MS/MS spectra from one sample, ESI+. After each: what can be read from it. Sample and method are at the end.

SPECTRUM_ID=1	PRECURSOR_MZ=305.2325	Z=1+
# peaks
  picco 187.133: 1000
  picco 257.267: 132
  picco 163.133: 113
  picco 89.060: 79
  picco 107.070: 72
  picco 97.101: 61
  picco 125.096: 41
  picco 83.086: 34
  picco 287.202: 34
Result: C16H33O5+; most likely C16H32O5 as [M+H]+. No structure assigned. (p = 0.98). Eluted at 553 s.
Annotated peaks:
  187.133: C10H19O3+ loss of C6H14O2
  163.133: C8H19O3+ loss of C8H14O2
  125.096: C8H13O+ loss of C8H20O4
  107.070: C4H11O3+ loss of C12H22O2
  97.101: C7H13+
  89.060: C4H9O2+
Candidates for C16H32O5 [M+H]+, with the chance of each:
  CCCCOCCOCCOC(=O)CCCCCCCO (in silico): 0.13
  something else: 0.87

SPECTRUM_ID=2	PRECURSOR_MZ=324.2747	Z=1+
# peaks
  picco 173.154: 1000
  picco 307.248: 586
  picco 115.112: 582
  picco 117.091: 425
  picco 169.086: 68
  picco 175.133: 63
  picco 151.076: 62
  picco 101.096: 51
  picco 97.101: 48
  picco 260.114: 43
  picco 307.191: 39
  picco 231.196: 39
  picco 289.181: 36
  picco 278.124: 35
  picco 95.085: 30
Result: C16H38NO5+; most likely C16H34O5 as [M+NH4]+. No structure assigned. Likely class: Organooxygen compounds. (p = 0.98). Eluted at 553 s.
Annotated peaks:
  307.248: C16H35O5+ loss of NH3
  175.133: C9H19O3+ loss of C7H19NO2
  173.154: C10H21O2+ loss of C6H17NO3
  117.091: C6H13O2+
  115.112: C7H15O+
  101.096: C6H13O+
  97.101: C7H13+
Candidates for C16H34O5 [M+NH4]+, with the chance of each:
  CCCCOCC(C)OCC(C)OCC(C)OCC(C)O: 0.45
  3-[3-[3-(3-butoxypropoxy)propoxy]propoxy]propan-1-ol, CCCCOCCCOCCCOCCCOCCCO: 0.16
  2-[2-[2-(2-butoxypropoxy)propoxy]propoxy]propan-1-ol, CCCCOC(C)COC(C)COC(C)COC(C)CO: 0.04
  something else: 0.35

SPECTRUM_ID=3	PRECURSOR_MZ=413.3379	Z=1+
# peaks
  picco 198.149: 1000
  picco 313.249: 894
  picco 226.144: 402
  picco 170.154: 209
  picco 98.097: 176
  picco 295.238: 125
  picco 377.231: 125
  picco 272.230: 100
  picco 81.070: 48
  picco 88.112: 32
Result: The ion is C23H45N2O4+. (p = 0.90). Eluted at 553 s.
Annotated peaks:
  313.249: C17H33N2O3+ loss of C6H12O
  295.238: C17H31N2O2+ loss of C6H14O2
  226.144: C12H20NO3+ loss of C11H25NO
  198.149: C11H20NO2+
  170.154: C10H20NO+
  98.097: C6H12N+
  81.070: C6H9+

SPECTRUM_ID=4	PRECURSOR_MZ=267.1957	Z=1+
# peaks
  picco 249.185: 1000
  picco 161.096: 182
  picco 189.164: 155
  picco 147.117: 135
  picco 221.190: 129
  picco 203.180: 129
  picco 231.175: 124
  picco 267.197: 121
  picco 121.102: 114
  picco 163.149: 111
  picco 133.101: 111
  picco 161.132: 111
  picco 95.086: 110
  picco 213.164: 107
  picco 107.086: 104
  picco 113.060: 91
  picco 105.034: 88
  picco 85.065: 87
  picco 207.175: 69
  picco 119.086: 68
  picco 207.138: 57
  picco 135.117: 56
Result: C16H27O3+; most likely C16H26O3 as [M+H]+. No structure assigned. (p = 0.93). Eluted at 554 s.
Annotated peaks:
  267.197: precursor
  249.185: C16H25O2+ loss of H2O
  231.175: C16H23O+ loss of 2 H2O
  221.190: C15H25O+ loss of CH2O2
  213.164: C16H21+ loss of 3 H2O
  207.175: C14H23O+ loss of C2H4O2
  207.138: C13H19O2+ loss of C3H8O
  203.180: C15H23+ loss of CH2O2 + H2O
  189.164: C14H21+ loss of C2H6O3
  163.149: C12H19+ loss of C4H8O3
  161.132: C12H17+ loss of C4H10O3
  147.117: C11H15+ loss of C5H12O3
  135.117: C10H15+ loss of C6H12O3
  133.101: C10H13+ loss of C6H14O3
  121.102: C9H13+ loss of C7H14O3
  119.086: C9H11+ loss of C7H16O3
  113.060: C6H9O2+ loss of C10H18O
  107.086: C8H11+ loss of C8H16O3
  105.034: C7H5O+ loss of C9H22O2
  95.086: C7H11+ loss of C9H16O3
  85.065: C5H9O+ loss of C11H18O2

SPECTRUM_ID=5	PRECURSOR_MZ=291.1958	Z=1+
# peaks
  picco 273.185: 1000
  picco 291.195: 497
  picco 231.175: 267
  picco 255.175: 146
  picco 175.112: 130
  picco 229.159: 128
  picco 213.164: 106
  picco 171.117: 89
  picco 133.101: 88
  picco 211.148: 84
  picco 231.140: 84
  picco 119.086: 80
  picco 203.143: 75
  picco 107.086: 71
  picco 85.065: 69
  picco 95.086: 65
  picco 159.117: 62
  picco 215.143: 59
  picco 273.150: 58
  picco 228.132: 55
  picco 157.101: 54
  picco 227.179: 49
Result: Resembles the [M+H]+ spectrum of androstanedione (CC12CCC3C(CCC4CC(=O)CCC43C)C1CCC2=O, m/z 289.2162); the precursor differs by +O -CH2. Ion C18H27O3+, neutral C18H26O3. The link is tentative. Eluted at 555 s.
Annotated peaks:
  291.195: precursor
  273.185: C18H25O2+ loss of H2O
  255.175: C18H23O+ loss of 2 H2O
  231.175: C16H23O+ loss of C2H4O2
  229.159: C16H21O+ loss of C2H6O2
  227.179: C17H23+ loss of CH2O2 + H2O
  215.143: C15H19O+ loss of C3H8O2
  213.164: C16H21+ loss of C2H6O3
  211.148: C16H19+ loss of C2H8O3
  203.143: C14H19O+ loss of C4H8O2
  175.112: C12H15O+ loss of C6H12O2
  171.117: C13H15+ loss of C5H12O3
  159.117: C12H15+ loss of C6H12O3
  157.101: C12H13+ loss of C6H14O3
  133.101: C10H13+ loss of C8H14O3
  119.086: C9H11+ loss of C9H16O3
  107.086: C8H11+ loss of C10H16O3
  95.086: C7H11+ loss of C11H16O3

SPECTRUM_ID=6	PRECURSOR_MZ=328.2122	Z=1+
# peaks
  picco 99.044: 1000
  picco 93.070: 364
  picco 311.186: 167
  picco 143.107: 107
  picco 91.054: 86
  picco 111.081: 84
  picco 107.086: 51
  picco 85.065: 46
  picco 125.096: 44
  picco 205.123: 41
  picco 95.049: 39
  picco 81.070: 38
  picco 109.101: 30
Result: C17H30NO5+; most likely C17H26O5 as [M+NH4]+. No structure assigned. (p = 0.94). Eluted at 556 s.
Annotated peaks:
  311.186: C17H27O5+ loss of NH3
  143.107: C8H15O2+ loss of C9H15NO3
  125.096: C8H13O+
  111.081: C7H11O+
  107.086: C8H11+
  99.044: C5H7O2+
  93.070: C7H9+
  91.054: C7H7+
  85.065: C5H9O+

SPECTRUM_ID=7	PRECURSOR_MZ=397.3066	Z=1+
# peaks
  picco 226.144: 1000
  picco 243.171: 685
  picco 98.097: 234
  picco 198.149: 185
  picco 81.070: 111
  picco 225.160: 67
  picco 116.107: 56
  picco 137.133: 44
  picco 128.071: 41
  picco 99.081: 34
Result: C22H41N2O4+; most likely C22H40N2O4 as [M+H]+. No structure assigned. (p = 0.87). Eluted at 556 s.
Annotated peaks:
  243.171: C12H23N2O3+ loss of C10H18O
  226.144: C12H20NO3+ loss of C10H21NO
  225.160: C12H21N2O2+ loss of C10H20O2
  198.149: C11H20NO2+ loss of C11H21NO2
  137.133: C10H17+
  128.071: C6H10NO2+
  116.107: C6H14NO+
  98.097: C6H12N+
  81.070: C6H9+

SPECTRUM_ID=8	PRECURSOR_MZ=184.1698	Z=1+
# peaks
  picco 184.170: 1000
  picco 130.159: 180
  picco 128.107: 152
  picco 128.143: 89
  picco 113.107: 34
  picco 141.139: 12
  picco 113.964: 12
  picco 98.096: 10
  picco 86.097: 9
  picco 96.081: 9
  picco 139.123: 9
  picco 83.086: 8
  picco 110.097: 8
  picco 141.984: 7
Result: C11H22NO+; most likely C11H21NO as [M+H]+. No structure assigned. (p = 0.97). Eluted at 557 s.
Annotated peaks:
  184.170: precursor
  130.159: C8H20N+ loss of C3H2O
  128.143: C8H18N+ loss of C3H4O
  128.107: C7H14NO+ loss of C4H8
  110.097: C7H12N+ loss of C4H10O
  98.096: C6H12N+ loss of C5H10O
  96.081: C6H10N+ loss of C5H12O
  86.097: C5H12N+ loss of C6H10O
  83.086: C6H11+ loss of C5H11NO
Candidates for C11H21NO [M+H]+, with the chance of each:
  N,N-dibutylprop-2-enamide, C=CC(=O)N(CCCC)CCCC: 0.13
  something else: 0.87

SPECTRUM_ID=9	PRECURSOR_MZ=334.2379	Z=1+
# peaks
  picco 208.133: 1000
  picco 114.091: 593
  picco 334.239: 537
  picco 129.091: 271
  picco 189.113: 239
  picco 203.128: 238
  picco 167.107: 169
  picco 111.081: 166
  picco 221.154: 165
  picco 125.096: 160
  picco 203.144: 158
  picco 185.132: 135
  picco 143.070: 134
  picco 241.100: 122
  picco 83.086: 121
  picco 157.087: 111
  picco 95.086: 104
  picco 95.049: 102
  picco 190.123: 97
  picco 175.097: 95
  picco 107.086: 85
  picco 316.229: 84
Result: The ion is C20H32NO3+. (p = 0.99). Eluted at 558 s.
Annotated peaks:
  334.239: precursor
  221.154: C14H21O2+ loss of C6H11NO
  208.133: C12H18NO2+ loss of C8H14O
  203.144: C14H19O+ loss of C6H13NO2
  190.123: C12H16NO+ loss of C8H16O2
  185.132: C14H17+ loss of C6H15NO3
  167.107: C10H15O2+ loss of C10H17NO
  157.087: C8H13O3+ loss of C12H19N
  143.070: C7H11O3+ loss of C13H21N
  129.091: C7H13O2+
  125.096: C8H13O+
  114.091: C6H12NO+
  111.081: C7H11O+
  107.086: C8H11+
  95.086: C7H11+
  95.049: C6H7O+
  83.086: C6H11+

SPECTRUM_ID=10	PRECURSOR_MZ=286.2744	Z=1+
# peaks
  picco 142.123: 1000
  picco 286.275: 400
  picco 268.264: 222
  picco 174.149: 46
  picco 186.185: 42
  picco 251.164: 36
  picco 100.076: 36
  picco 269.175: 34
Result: The ion is C17H36NO2+. (p = 0.99). Eluted at 560 s.
Annotated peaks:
  286.275: precursor
  268.264: C17H34NO+ loss of H2O
  186.185: C11H24NO+ loss of C6H12O
  174.149: C9H20NO2+ loss of C8H16
  142.123: C8H16NO+ loss of C9H20O

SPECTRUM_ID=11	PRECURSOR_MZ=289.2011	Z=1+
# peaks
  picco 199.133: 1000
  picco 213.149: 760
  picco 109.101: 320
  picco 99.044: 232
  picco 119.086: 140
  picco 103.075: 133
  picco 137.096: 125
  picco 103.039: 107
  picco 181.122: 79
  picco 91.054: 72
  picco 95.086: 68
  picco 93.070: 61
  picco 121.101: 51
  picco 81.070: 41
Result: C15H29O5+; most likely C15H28O5 as [M+H]+. No structure assigned. (p = 0.94). Eluted at 561 s.
Annotated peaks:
  213.149: C12H21O3+ loss of C3H8O2
  199.133: C11H19O3+ loss of C4H10O2
  137.096: C9H13O+ loss of C6H16O4
  121.101: C9H13+ loss of C6H16O5
  119.086: C9H11+ loss of C6H18O5
  109.101: C8H13+ loss of C7H16O5
  103.075: C5H11O2+ loss of C10H18O3
  103.039: C4H7O3+ loss of C11H22O2
  99.044: C5H7O2+ loss of C10H22O3
  95.086: C7H11+ loss of C8H18O5
  93.070: C7H9+ loss of C8H20O5
  91.054: C7H7+ loss of C8H22O5
  81.070: C6H9+

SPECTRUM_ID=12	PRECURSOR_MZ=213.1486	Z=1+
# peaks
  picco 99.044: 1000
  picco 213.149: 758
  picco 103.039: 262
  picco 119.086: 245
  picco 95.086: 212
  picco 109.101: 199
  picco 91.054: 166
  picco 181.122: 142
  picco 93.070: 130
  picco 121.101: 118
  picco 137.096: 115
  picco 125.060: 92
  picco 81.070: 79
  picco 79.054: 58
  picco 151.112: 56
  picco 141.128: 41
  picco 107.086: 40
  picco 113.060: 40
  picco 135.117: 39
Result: The ion is C12H21O3+. (p = 1.00). Eluted at 562 s.
Annotated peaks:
  213.149: precursor
  181.122: C11H17O2+ loss of CH4O
  151.112: C10H15O+ loss of C2H6O2
  141.128: C9H17O+ loss of C3H4O2
  137.096: C9H13O+ loss of C3H8O2
  125.060: C7H9O2+ loss of C5H12O
  121.101: C9H13+ loss of C3H8O3
  119.086: C9H11+ loss of C3H10O3
  109.101: C8H13+ loss of C4H8O3
  107.086: C8H11+ loss of C4H10O3
  103.039: C4H7O3+ loss of C8H14
  99.044: C5H7O2+ loss of C7H14O
  95.086: C7H11+ loss of C5H10O3
  93.070: C7H9+ loss of C5H12O3
  91.054: C7H7+ loss of C5H14O3
  81.070: C6H9+ loss of C6H12O3
  79.054: C6H7+ loss of C6H14O3

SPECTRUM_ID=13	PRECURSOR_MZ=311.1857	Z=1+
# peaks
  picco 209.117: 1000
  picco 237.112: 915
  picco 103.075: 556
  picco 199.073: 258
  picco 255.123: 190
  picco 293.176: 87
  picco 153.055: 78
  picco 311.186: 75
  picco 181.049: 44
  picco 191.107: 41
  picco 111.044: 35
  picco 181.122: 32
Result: Ion formula probably C17H27O5+. (p = 0.83). Eluted at 563 s.
Annotated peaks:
  311.186: precursor
  293.176: C17H25O4+ loss of H2O
  255.123: C13H19O5+ loss of C4H8
  237.112: C13H17O4+ loss of C4H10O
  209.117: C12H17O3+ loss of C5H10O2
  191.107: C12H15O2+ loss of C5H12O3
  181.049: C9H9O4+ loss of C8H18O
  153.055: C8H9O3+ loss of C9H18O2
  103.075: C5H11O2+

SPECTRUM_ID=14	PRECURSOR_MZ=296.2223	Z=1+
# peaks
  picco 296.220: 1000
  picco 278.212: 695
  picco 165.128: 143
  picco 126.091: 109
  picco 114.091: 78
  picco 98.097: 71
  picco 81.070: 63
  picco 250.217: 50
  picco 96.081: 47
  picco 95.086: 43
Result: No annotation. Eluted at 564 s.

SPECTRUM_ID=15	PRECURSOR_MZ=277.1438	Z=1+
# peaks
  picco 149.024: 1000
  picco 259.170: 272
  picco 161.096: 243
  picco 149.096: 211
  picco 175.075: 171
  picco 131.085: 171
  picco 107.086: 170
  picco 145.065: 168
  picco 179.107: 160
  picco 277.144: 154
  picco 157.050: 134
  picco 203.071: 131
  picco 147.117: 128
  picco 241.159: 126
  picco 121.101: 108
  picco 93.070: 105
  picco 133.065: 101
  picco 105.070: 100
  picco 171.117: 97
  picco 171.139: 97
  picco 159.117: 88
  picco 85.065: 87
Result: The ion is C16H21O4+. (p = 1.00). Eluted at 565 s.
Annotated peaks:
  277.144: precursor
  203.071: C12H11O3+ loss of C4H10O
  179.107: C11H15O2+ loss of C5H6O2
  175.075: C11H11O2+ loss of C5H10O2
  171.117: C13H15+ loss of C3H6O4
  161.096: C11H13O+ loss of C5H8O3
  159.117: C12H15+ loss of C4H6O4
  157.050: C7H9O4+ loss of C9H12
  149.096: C10H13O+ loss of C6H8O3
  149.024: C8H5O3+ loss of C8H16O
  147.117: C11H15+ loss of C5H6O4
  145.065: C10H9O+ loss of C6H12O3
  133.065: C9H9O+ loss of C7H12O3
  131.085: C10H11+ loss of C6H10O4
  121.101: C9H13+ loss of C7H8O4
  107.086: C8H11+ loss of C8H10O4
  105.070: C8H9+ loss of C8H12O4
  93.070: C7H9+ loss of C9H12O4
  85.065: C5H9O+ loss of C11H12O3

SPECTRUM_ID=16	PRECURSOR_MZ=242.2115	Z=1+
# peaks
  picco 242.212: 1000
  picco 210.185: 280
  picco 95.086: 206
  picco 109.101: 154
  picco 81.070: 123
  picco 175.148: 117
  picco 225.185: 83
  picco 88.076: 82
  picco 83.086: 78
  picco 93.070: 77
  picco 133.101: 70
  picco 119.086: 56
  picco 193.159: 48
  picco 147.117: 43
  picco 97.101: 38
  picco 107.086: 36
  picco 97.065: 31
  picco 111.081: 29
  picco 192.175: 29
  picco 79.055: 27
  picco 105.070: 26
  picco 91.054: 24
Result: The ion is C14H28NO2+. (p = 1.00). Eluted at 566 s.
Annotated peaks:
  242.212: precursor
  225.185: C14H25O2+ loss of NH3
  210.185: C13H24NO+ loss of CH4O
  193.159: C13H21O+ loss of CH7NO
  192.175: C13H22N+ loss of CH6O2
  175.148: C13H19+ loss of CH9NO2
  147.117: C11H15+ loss of C3H13NO2
  133.101: C10H13+ loss of C4H15NO2
  119.086: C9H11+ loss of C5H17NO2
  111.081: C7H11O+ loss of C7H17NO
  109.101: C8H13+ loss of C6H15NO2
  107.086: C8H11+ loss of C6H17NO2
  105.070: C8H9+ loss of C6H19NO2
  97.101: C7H13+ loss of C7H15NO2
  97.065: C6H9O+ loss of C8H19NO
  95.086: C7H11+ loss of C7H17NO2
  93.070: C7H9+ loss of C7H19NO2
  91.054: C7H7+ loss of C7H21NO2
  88.076: C4H10NO+ loss of C10H18O
  83.086: C6H11+ loss of C8H17NO2
  81.070: C6H9+ loss of C8H19NO2
  79.055: C6H7+ loss of C8H21NO2

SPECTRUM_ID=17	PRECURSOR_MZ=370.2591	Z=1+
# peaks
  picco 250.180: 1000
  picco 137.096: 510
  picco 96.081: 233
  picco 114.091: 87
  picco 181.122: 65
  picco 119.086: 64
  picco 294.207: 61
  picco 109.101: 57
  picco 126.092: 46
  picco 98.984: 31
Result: The ion is C20H36NO5+. (p = 0.91). Eluted at 567 s.
Annotated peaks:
  294.207: C17H28NO3+ loss of C3H8O2
  250.180: C15H24NO2+ loss of C5H12O3
  181.122: C11H17O2+ loss of C9H19NO3
  137.096: C9H13O+
  126.092: C7H12NO+
  119.086: C9H11+
  114.091: C6H12NO+
  109.101: C8H13+
  96.081: C6H10N+

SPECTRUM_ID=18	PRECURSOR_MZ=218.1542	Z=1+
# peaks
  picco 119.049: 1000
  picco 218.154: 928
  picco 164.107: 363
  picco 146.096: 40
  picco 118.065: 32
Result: C14H20NO+; most likely C14H19NO as [M+H]+. No structure assigned. Likely class: Benzene and substituted derivatives. (p = 0.98). Eluted at 569 s.
Annotated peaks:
  218.154: precursor
  164.107: C10H14NO+ loss of C4H6
  146.096: C10H12N+ loss of C4H8O
  119.049: C8H7O+ loss of C6H13N

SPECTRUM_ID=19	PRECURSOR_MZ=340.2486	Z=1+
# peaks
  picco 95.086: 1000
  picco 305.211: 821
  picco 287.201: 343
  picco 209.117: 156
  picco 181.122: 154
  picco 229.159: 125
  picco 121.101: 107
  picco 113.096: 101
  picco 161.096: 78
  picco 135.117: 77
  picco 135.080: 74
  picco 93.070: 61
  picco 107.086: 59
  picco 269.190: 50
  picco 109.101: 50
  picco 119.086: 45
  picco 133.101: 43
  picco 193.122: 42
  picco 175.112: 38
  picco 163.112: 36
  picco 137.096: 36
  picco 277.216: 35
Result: The ion is C19H34NO4+. (p = 1.00). Eluted at 570 s.
Annotated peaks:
  305.211: C19H29O3+ loss of H2O + NH3
  287.201: C19H27O2+ loss of 2 H2O + NH3
  269.190: C19H25O+ loss of H9NO3
  229.159: C16H21O+ loss of C3H13NO3
  209.117: C12H17O3+ loss of C7H17NO
  193.122: C12H17O2+ loss of C7H17NO2
  181.122: C11H17O2+ loss of C8H17NO2
  161.096: C11H13O+ loss of C8H21NO3
  135.117: C10H15+
  135.080: C9H11O+
  133.101: C10H13+
  121.101: C9H13+
  119.086: C9H11+
  113.096: C7H13O+
  109.101: C8H13+
  107.086: C8H11+
  95.086: C7H11+
  93.070: C7H9+

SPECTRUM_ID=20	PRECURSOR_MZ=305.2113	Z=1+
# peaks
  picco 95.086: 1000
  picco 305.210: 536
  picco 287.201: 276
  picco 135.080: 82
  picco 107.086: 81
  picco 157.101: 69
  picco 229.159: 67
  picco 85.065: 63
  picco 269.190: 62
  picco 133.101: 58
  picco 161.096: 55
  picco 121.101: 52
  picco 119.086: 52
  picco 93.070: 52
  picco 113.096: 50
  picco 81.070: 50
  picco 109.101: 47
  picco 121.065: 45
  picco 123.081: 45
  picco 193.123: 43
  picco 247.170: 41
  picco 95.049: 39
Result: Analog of Isopetasol (CC(C)=C1CC2(C)C(=CC1=O)CCC(O)C2C); mass difference +70.0419, +C4H6O. So [M+H]+ of C19H28O3. The formula is firmer than the structure. Co-elutes with scan 19, which gives this ion as a fragment: possibly formed in the source. Eluted at 571 s.
Annotated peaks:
  305.210: precursor
  287.201: C19H27O2+ loss of H2O
  269.190: C19H25O+ loss of 2 H2O
  229.159: C16H21O+ loss of C3H8O2
  193.123: C12H17O2+ loss of C7H12O
  161.096: C11H13O+ loss of C8H16O2
  157.101: C12H13+ loss of C7H16O3
  135.080: C9H11O+ loss of C10H18O2
  133.101: C10H13+ loss of C9H16O3
  123.081: C8H11O+ loss of C11H18O2
  121.101: C9H13+ loss of C10H16O3
  121.065: C8H9O+ loss of C11H20O2
  119.086: C9H11+ loss of C10H18O3
  113.096: C7H13O+ loss of C12H16O2
  109.101: C8H13+ loss of C11H16O3
  107.086: C8H11+ loss of C11H18O3
  95.086: C7H11+
  95.049: C6H7O+
  93.070: C7H9+
  81.070: C6H9+

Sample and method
Source given for the study: environmental samples
Instrument: Q Exactive
Sample: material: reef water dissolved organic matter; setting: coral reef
Data set: Moorea2021 Diel PearlJam Recharge
